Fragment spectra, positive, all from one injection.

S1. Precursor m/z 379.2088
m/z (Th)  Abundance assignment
55.0547   11        C4H7+
57.0703   19        C4H9+
67.0545   26        C5H7+
69.0701   28        C5H9+
71.0857   7         C5H11+
78.0106   14
79.0543   12        C6H7+
81.0700   48        C6H9+
83.0855   14        C6H11+
91.0542   11        C7H7+
93.0697   24        C7H9+
95.0854   45        C7H11+
96.0888   11
97.0647   13        C6H9O+
97.1013   7         C7H13+
107.0855  17        C8H11+
109.1011  24        C8H13+
119.0849  9         C9H11+
120.0806  7
121.1009  23        C9H13+
123.0805  12        C8H11O+
133.1010  13        C10H13+
173.1177  11        C9H17O3+
179.0339  7         C9H7O4+
279.1201  11
333.1670  11
361.1996  12        C21H29O5+ loss of H2O
379.2091  999       C21H31O6+ precursor
ID: Ion C21H31O6+; neutral C21H30O6, RDBE 7; structure open. It comes off at 3.3 min.

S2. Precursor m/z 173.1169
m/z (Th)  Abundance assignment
55.0547   46        C4H7+
57.0339   20
59.0496   54        C3H7O+
67.0545   804       C5H7+
68.0579   22
71.0494   40
81.0700   89        C6H9+ loss of C3H8O3
83.0856   81        C6H11+ loss of C3H6O3
85.0648   35
91.0542   34
93.0700   26
95.0854   65        C7H11+ loss of C2H6O3
109.1012  999       C8H13+ loss of CH2O2 + H2O
110.1045  42
111.0803  32
119.0855  67        C9H11+ loss of 3 H2O
122.0192  52
132.0037  20
137.0960  36
150.0141  89
155.1064  33
173.1174  102       C9H17O3+ precursor
ID: Ion formula C9H17O3+; adduct and structure open. Confidence 1.00. It comes off at 3.1 min.

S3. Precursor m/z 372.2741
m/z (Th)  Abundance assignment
55.0548   225       C4H7+
67.0546   415       C5H7+
69.0702   383       C5H9+
71.0858   234       C5H11+
73.0286   288       C3H5O2+
79.0544   261       C6H7+
81.0699   538       C6H9+
89.0597   999
93.0698   342       C7H9+
95.0490   215       C6H7O+
95.0857   356       C7H11+
97.0648   230       C6H9O+
97.1013   274       C7H13+
99.0802   219       C6H11O+
107.0855  360       C8H11+
109.1012  459       C8H13+
111.0803  215       C7H11O+
121.1010  249       C9H13+
129.0547  219       C6H9O3+
131.0855  240       C10H11+
133.0860  493
133.1009  300       C10H13+
175.0751  529       C11H11O2+
269.0442  284
287.0552  216
300.0482  408
323.0550  489
355.0438  300
ID: Ion C20H38NO5+, likely [M+NH4]+ of C20H34O5; structure open. Confidence 0.95. It comes off at 3.2 min.

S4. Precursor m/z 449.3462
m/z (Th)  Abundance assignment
57.0703   675       C4H9+
67.0546   636       C5H7+
69.0701   252       C5H9+
81.0700   999       C6H9+
83.0858   315       C6H11+
91.0541   230       C7H7+
93.0700   444       C7H9+
95.0855   987       C7H11+
97.1010   225       C7H13+
105.0698  383       C8H9+
107.0856  406       C8H11+
109.1012  732       C8H13+
119.0856  357       C9H11+
121.1012  677       C9H13+
123.0802  226       C8H11O+
123.1166  257       C9H15+
127.1118  315       C8H15O+
133.1012  487       C10H13+
135.1168  367       C10H15+
145.1010  290       C11H13+
147.1169  620       C11H15+
161.1327  289       C12H17+
229.1437  248       C12H21O4+
319.0017  235
335.2935  348       C22H39O2+
359.2943  578       C24H39O2+ loss of H10O5
377.3060  556       C24H41O3+ loss of H8O4
432.0496  324
ID: Ion formula C24H49O7+; adduct and structure open. This ion alone may not settle the call. Confidence 0.92. It comes off at 3.3 min.

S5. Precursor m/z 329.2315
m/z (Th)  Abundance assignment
55.0547   163       C4H7+
67.0545   319       C5H7+
69.0702   240       C5H9+
71.0858   402       C5H11+
81.0700   264       C6H9+
83.0492   185       C5H7O+
83.0856   212       C6H11+
93.0698   264       C7H9+
95.0491   158       C6H7O+
95.0855   216       C7H11+
97.1011   270       C7H13+
99.0804   341       C6H11O+
107.0855  171       C8H11+
109.1011  453       C8H13+
121.1011  210       C9H13+
125.0960  196       C8H13O+
139.1116  574       C9H15O+
151.1117  236       C10H15O+
155.1066  212       C9H15O2+
157.1223  720       C9H17O2+
163.1116  151       C11H15O+
173.1173  386       C9H17O3+
193.1222  229
195.1378  152       C12H19O2+
211.1327  268       C12H19O3+
275.2001  211       C18H27O2+ loss of 3 H2O
293.2105  999       C18H29O3+ loss of 2 H2O
311.2207  185       C18H31O4+ loss of H2O
ID: Ion C18H33O5+, likely [M+H]+ of C18H32O5; structure open. Confidence 0.83. It comes off at 3.3 min.

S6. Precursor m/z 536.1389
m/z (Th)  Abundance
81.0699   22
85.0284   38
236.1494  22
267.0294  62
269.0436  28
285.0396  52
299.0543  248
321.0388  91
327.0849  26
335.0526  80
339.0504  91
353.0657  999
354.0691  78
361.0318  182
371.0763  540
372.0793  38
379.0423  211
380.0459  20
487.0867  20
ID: Not annotated. It comes off at 3.4 min.

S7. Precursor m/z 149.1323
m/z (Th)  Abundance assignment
55.0546   28        C4H7+ loss of C7H10
67.0546   254       C5H7+ loss of C6H10
69.0702   83        C5H9+ loss of C6H8
79.0544   170       C6H7+ loss of C5H10
81.0700   561       C6H9+ loss of C5H8
82.0732   23
83.0857   56        C6H11+ loss of C5H6
86.0258   13
87.0442   24
91.0542   28        C7H7+ loss of C4H10
93.0699   460       C7H9+ loss of C4H8
94.0732   20
95.0310   17
95.0855   51        C7H11+ loss of C4H6
105.0335  27
105.0698  20
107.0855  393       C8H11+ loss of C3H6
108.0888  19
121.0282  12
121.1011  187       C9H13+ loss of C2H4
122.0191  36
149.1325  999       C11H17+ precursor
ID: Ion formula C11H17+; adduct and structure open. Confidence 1.00. It comes off at 3.1 min.

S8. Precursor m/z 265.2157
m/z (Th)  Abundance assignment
57.0704   470       C4H9+
67.0545   855       C5H7+
71.0494   304       C4H7O+
79.0545   492       C6H7+
81.0336   698       C5H5O+
81.0700   999       C6H9+
85.0649   384       C5H9O+
87.0441   457       C4H7O2+
91.0540   397       C7H7+
93.0698   563       C7H9+
95.0493   599       C6H7O+
95.0854   717       C7H11+
105.0700  497       C8H9+
107.0855  493       C8H11+
109.0650  859       C7H9O+
109.1010  411       C8H13+
111.0804  331       C7H11O+
119.0856  472       C9H11+
121.0283  701
121.1010  679       C9H13+
123.0803  390       C8H11O+
131.0856  639       C10H11+
135.0805  304       C9H11O+
187.1483  344       C14H19+ loss of C3H10O2
233.1526  464
247.1332  378
247.2053  420       C17H27O+ loss of H2O
265.2166  447       C17H29O2+ precursor
ID: Ion formula C17H29O2+; adduct and structure open. Confidence 1.00. It comes off at 3.0 min.

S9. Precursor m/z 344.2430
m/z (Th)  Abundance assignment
67.0545   416       C5H7+
69.0701   766       C5H9+
71.0494   397       C4H7O+
79.0544   429       C6H7+
81.0336   372       C5H5O+
81.0700   768       C6H9+
91.0542   273       C7H7+
93.0698   522       C7H9+
95.0491   338       C6H7O+
95.0855   483       C7H11+
97.0647   999       C6H9O+
105.0698  306       C8H9+
107.0854  375       C8H11+
109.0647  459       C7H9O+
115.0753  654       C6H11O2+
119.0854  322       C9H11+
121.1011  408       C9H13+
131.0854  303       C10H11+
133.1010  302       C10H13+
147.1168  220       C11H15+
149.0960  219       C10H13O+
159.1167  227       C12H15+
184.1330  240       C10H18NO2+
193.1222  220
216.1597  246       C11H22NO3+
271.0594  244
272.0629  262
291.1951  276       C18H27O3+ loss of 2 H2O + NH3
ID: Ion formula C18H34NO5+; adduct and structure open. Confidence 1.00. It comes off at 3.3 min.

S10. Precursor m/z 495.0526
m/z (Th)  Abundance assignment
81.0699   21
285.0394  27
335.0522  442       C17H12NaO6+
336.0554  38
361.0319  999       C18H10NaO7+
362.0352  96
379.0424  583       C18H12NaO8+
380.0455  57
ID: Best structure, with high confidence: Fumarprotocetraric Acid, Cc1cc(O)c(C=O)c2c1C(=O)Oc1c(COC(=O)C=CC(=O)O)c(O)c(C(=O)O)c(C)c1O2 (C22H16O12, [M+Na]+). Confidence 0.93. It comes off at 3.3 min.
Structure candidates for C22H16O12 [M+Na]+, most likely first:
  0.93 Fumarprotocetraric Acid, Cc1cc(O)c(C=O)c2c1C(=O)Oc1c(COC(=O)C=CC(=O)O)c(O)c(C(=O)O)c(C)c1O2
  0.05 Cc1cc(O)c(C=O)c2c1C(=O)Oc1c(CC(=O)OC=CC(=O)O)c(O)c(C(=O)O)c(C)c1O2
  0.02 none of these

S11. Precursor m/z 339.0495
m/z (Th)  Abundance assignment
285.0387  999       C15H9O6+ loss of C3H2O
286.0420  66
303.0490  229
339.0499  191       C18H11O7+ precursor
ID: Ion formula probably C18H11O7+. Confidence 0.78. It comes off at 3.3 min.

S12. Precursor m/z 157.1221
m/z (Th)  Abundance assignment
55.0547   488       C4H7+
56.9653   55
57.0340   90        C3H5O+
57.0703   236       C4H9+
67.0545   200       C5H7+ loss of C4H10O2
68.0580   59
69.0337   66        C4H5O+ loss of C5H12O
69.0702   999       C5H9+ loss of C4H8O2
71.0494   53        C4H7O+ loss of C5H10O
71.0858   138       C5H11+ loss of C4H6O2
73.0651   51        C4H9O+ loss of C5H8O
74.9310   186
79.0544   273       C6H7+ loss of C3H10O2
81.0700   260       C6H9+ loss of C3H8O2
83.0492   561       C5H7O+ loss of C4H10O
93.0698   461       C7H9+ loss of C2H8O2
95.0855   273       C7H11+ loss of C2H6O2
97.0648   266       C6H9O+ loss of C3H8O
97.1011   422       C7H13+ loss of C2H4O2
99.0805   65        C6H11O+ loss of C3H6O
102.0913  662
106.9918  56
111.1168  51        C8H15+ loss of CH2O2
115.9642  81
121.1012  265       C9H13+ loss of 2 H2O
125.0025  113
139.1117  552       C9H15O+ loss of H2O
157.1223  394       C9H17O2+ precursor
ID: Ion formula C9H17O2+; adduct and structure open. Confidence 1.00. It comes off at 3.3 min.

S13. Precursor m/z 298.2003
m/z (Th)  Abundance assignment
67.0545   345       C5H7+
69.0338   308       C4H5O+
69.0702   418       C5H9+
79.0544   532       C6H7+
81.0700   518       C6H9+
84.0808   330
85.0285   344       C4H5O2+
91.0542   999       C7H7+
93.0699   630       C7H9+
95.0854   306       C7H11+
105.0699  988       C8H9+
107.0855  399       C8H11+
117.0698  563       C9H9+
119.0855  719       C9H11+
121.0647  357       C8H9O+
129.0697  545       C10H9+
131.0854  560       C10H11+
133.0647  289       C9H9O+
135.0804  367       C9H11O+
141.0697  318       C11H9+
143.0855  492       C11H11+
145.1012  650       C11H13+
147.0804  591       C10H11O+
149.0959  241       C10H13O+
151.0754  330       C9H11O2+
157.1012  347       C12H13+
169.1010  406       C13H13+
185.1324  395       C14H17+
ID: Ion formula C16H28NO4+; adduct and structure open. Confidence 1.00. It comes off at 3.2 min.

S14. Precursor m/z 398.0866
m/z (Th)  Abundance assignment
70.0653   44        C4H8N+
182.1538  147
241.0494  76        C14H9O4+
255.0650  62        C15H11O4+
267.0648  110       C16H11O4+
269.0437  99        C15H9O5+
283.0590  104       C16H11O5+
285.0387  851       C15H9O6+
286.0420  65
293.0436  54        C17H9O5+
295.0593  111       C17H11O5+
296.0305  52
303.0490  139       C15H11O7+ loss of C5H5NO
311.0540  219       C17H11O6+ loss of C3H5NO2
321.0385  46
324.0258  434
325.0289  34
327.0494  61        C17H11O7+ loss of C3H5NO
335.0513  40
339.0498  849       C18H11O7+ loss of C2H5NO
340.0532  78
357.0601  37
361.0316  72
365.0521  47
379.0424  86
380.0769  999       C20H14NO7+ loss of H2O
381.0803  102
398.0868  520       C20H16NO8+ precursor
ID: Ion formula C20H16NO8+; adduct and structure open. Confidence 0.95. It comes off at 3.0 min.

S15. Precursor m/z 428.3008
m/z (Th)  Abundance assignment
67.0545   173       C5H7+
71.0859   189       C5H11+
81.0699   204       C6H9+
83.0856   160       C6H11+
86.0600   441       C4H8NO+
87.0441   448       C4H7O2+
89.0598   170
93.0697   200       C7H9+
95.0856   255       C7H11+
98.0601   767       C5H8NO+
104.0705  722       C4H10NO2+
109.1009  201       C8H13+
112.0755  339       C6H10NO+
116.0705  178       C5H10NO2+
126.0549  207       C6H8NO2+
130.0861  354       C6H12NO2+
155.1061  193       C9H15O2+
173.1176  199       C9H17O3+
193.1221  247       C12H17O2+
198.1853  352       C12H24NO+
210.1490  231       C12H20NO2+
225.1475  219       C13H21O3+
228.1595  999       C12H22NO3+
242.1752  222       C13H24NO3+
307.2259  439       C19H31O3+
314.1951  604       C16H28NO5+
355.2436  190
428.3050  409       C23H42NO6+ precursor
ID: Ion formula probably C23H42NO6+. Confidence 0.83. It comes off at 3.1 min.

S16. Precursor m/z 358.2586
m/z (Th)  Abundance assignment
67.0545   131       C5H7+
81.0700   234       C6H9+
93.0698   149       C7H9+
95.0855   347       C7H11+
107.0855  197       C8H11+
109.1011  198       C8H13+
119.0855  169       C9H11+
121.1011  187       C9H13+
131.0854  145       C10H11+
133.1011  155       C10H13+
135.0803  116       C9H11O+
135.1167  130       C10H15+
145.1012  180       C11H13+
159.1168  125       C12H15+
161.0960  181       C11H13O+
163.1117  150       C11H15O+
245.1897  167       C17H25O+
251.2005  111       C16H27O2+
255.1742  203       C18H23O+
261.1839  112       C17H25O2+ loss of C2H11NO3
263.2004  130       C17H27O2+ loss of C2H9NO3
273.1844  999       C18H25O2+ loss of CH11NO3
286.0421  293
287.1996  117       C19H27O2+ loss of H9NO3
291.1947  617       C18H27O3+ loss of CH9NO2
305.2102  198       C19H29O3+ loss of 2 H2O + NH3
323.2213  370       C19H31O4+ loss of H2O + NH3
340.0533  125
ID: Ion C19H36NO5+, likely [M+NH4]+ of C19H32O5; structure open. Confidence 0.98. It comes off at 3.3 min.

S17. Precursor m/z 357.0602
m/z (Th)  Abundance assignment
184.1694  38
193.1219  21
285.0387  999       C15H9O6+ loss of C3H4O2
286.0418  57
303.0490  264       C15H11O7+ loss of C3H2O
339.0499  317       C18H11O7+ loss of H2O
340.0531  23
ID: Ion formula C18H13O8+; adduct and structure open. Confidence 1.00. It comes off at 3.2 min.

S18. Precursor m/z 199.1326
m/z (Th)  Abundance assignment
55.0546   73        C4H7+
57.0703   80        C4H9+
69.0701   23
74.0966   30
81.0699   39
83.0492   58        C5H7O+
85.0648   54        C5H9O+
93.0698   83        C7H9+
95.0854   111       C7H11+
107.0854  157       C8H11+ loss of C3H8O3
109.0647  28
109.1012  32
111.0440  999       C6H7O2+ loss of C5H12O
111.0803  36
112.0473  32
121.0647  23
121.1011  27
125.0596  222       C7H9O2+ loss of C4H10O
127.0752  38
135.0803  140       C9H11O+ loss of C2H8O2
135.1167  246       C10H15+ loss of CH2O2 + H2O
139.0752  39
145.1011  215       C11H13+ loss of 3 H2O
153.1272  64        C10H17O+ loss of CH2O2
163.1116  278       C11H15O+ loss of 2 H2O
181.1221  388       C11H17O2+ loss of H2O
182.1256  21
ID: Ion formula C11H19O3+; adduct and structure open. Confidence 1.00. It comes off at 3.3 min.

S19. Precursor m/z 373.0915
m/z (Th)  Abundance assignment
67.0545   35
73.0288   23
79.0545   30
81.0701   43        C6H9+
83.0857   24
89.0597   40
93.0700   27
95.0853   38
97.0647   21
107.0855  33
109.1011  30
119.0856  27
125.0961  33
133.0862  28
151.0754  30
172.1332  25
269.0439  778       C15H9O5+
270.0475  52
285.0756  21
287.0545  414       C15H11O6+ loss of C4H6O2
288.0585  21
301.0330  31
323.0545  999       C18H11O6+ loss of CH6O2
324.0585  114
341.0676  36
355.0444  41
ID: Ion C19H17O8+, likely [M+H]+ of C19H16O8; structure open. Confidence 0.95. It comes off at 3.1 min.
Structure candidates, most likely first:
  0.06 COCc1c(O)c(C(=O)O)c(C)c2c1OC(=O)c1c(C)ccc(C=O)c1O2 as [M+H]+ (in silico)
  0.04 COCc1c(O)c(C(=O)O)c(C)c2c1OC(=O)c1c(C)cc(O)c(CO)c1O2 as [M+H-H2O]+
  0.90 none of these

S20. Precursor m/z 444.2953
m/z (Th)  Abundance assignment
81.0700   184       C6H9+
86.0601   227       C4H8NO+
86.0964   572       C5H12N+
87.0441   463       C4H7O2+
95.0856   158       C7H11+
98.0600   402       C5H8NO+
109.1012  102       C8H13+
112.0756  115       C6H10NO+
116.0705  245       C5H10NO2+
118.0861  899       C5H12NO2+
128.0704  277       C6H10NO2+
130.0861  109       C6H12NO2+
132.1018  180       C6H14NO2+
135.0799  113       C9H11O+
146.0811  421       C6H12NO3+
149.0964  112       C10H13O+
172.1328  118       C9H18NO2+
198.1485  152       C11H20NO2+
244.1539  333       C12H22NO4+
258.1696  627       C13H24NO4+
288.1794  141       C14H26NO5+
291.1955  125
312.1802  112       C16H26NO5+
330.1906  999       C16H28NO6+
344.2072  172       C17H30NO6+
395.0732  123
426.2843  344       C23H40NO6+ loss of H2O
444.2937  366       C23H42NO7+ precursor
ID: Ion formula C23H42NO7+; adduct and structure open. Confidence 0.95. It comes off at 3.2 min.

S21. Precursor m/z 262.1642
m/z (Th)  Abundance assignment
55.0548   29
67.0546   74        C5H7+
79.0544   96        C6H7+
81.0699   106       C6H9+
83.0493   54        C5H7O+
87.0439   105       C4H7O2+
93.0697   149       C7H9+
105.0700  75        C8H9+
107.0491  70        C7H7O+
107.0854  222       C8H11+
117.0699  52        C9H9+
119.0856  94        C9H11+
121.1011  999       C9H13+
131.0855  278       C10H11+
133.0647  96        C9H9O+
133.1013  54        C10H13+
139.1117  71        C9H15O+
149.0961  577       C10H13O+
150.0993  50
159.0806  59        C11H11O+
167.1066  905       C10H15O2+ loss of C2H9NO3
168.1100  65
175.0283  57
177.0913  193       C11H13O2+ loss of CH11NO3
181.1228  58        C11H17O2+ loss of CH7NO3
185.1168  224       C10H17O3+ loss of C2H7NO2
195.1018  248       C11H15O3+ loss of CH9NO2
213.1112  88        C11H17O4+ loss of CH7NO
ID: Ion C12H24NO5+, likely [M+NH4]+ of C12H20O5; structure open. Confidence 0.95. It comes off at 3.1 min.

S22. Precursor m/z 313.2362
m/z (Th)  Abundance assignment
55.0547   278       C4H7+
67.0545   860       C5H7+
69.0701   408       C5H9+
79.0543   276       C6H7+
81.0700   701       C6H9+
83.0856   344       C6H11+
93.0698   533       C7H9+
95.0854   490       C7H11+
97.1011   363       C7H13+
107.0854  447       C8H11+
109.1011  999       C8H13+
111.0804  272       C7H11O+
119.0855  320       C9H11+
121.1010  378       C9H13+
123.0804  232       C8H11O+
125.0960  399       C8H13O+
133.1010  288       C10H13+
135.1167  367       C10H15+
137.0960  306       C9H13O+
139.1116  425       C9H15O+
147.1167  224       C11H15+
149.1323  275       C11H17+
151.1117  233       C10H15O+
155.1065  272       C9H15O2+
173.1173  793
249.1483  349
277.2156  927       C18H29O2+ loss of 2 H2O
295.2257  527       C18H31O3+ loss of H2O
ID: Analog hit: FA 18:2;O | [M+H]+ | delta +15.9949 | +O. That gives C18H32O4 ([M+H]+). Likely change: an extra oxygen (hydroxylated or oxidized form). Treat the relationship as a lead only. It comes off at 3.1 min.

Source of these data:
Source given for the study: environmental samples
Acquired on: Q Exactive
Preparation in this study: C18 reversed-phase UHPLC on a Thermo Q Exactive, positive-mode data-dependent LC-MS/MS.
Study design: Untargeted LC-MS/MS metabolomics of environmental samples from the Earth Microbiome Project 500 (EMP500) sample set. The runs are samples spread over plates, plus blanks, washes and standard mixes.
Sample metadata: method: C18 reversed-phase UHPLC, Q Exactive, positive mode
Data set: EMP 500 Metabolomics
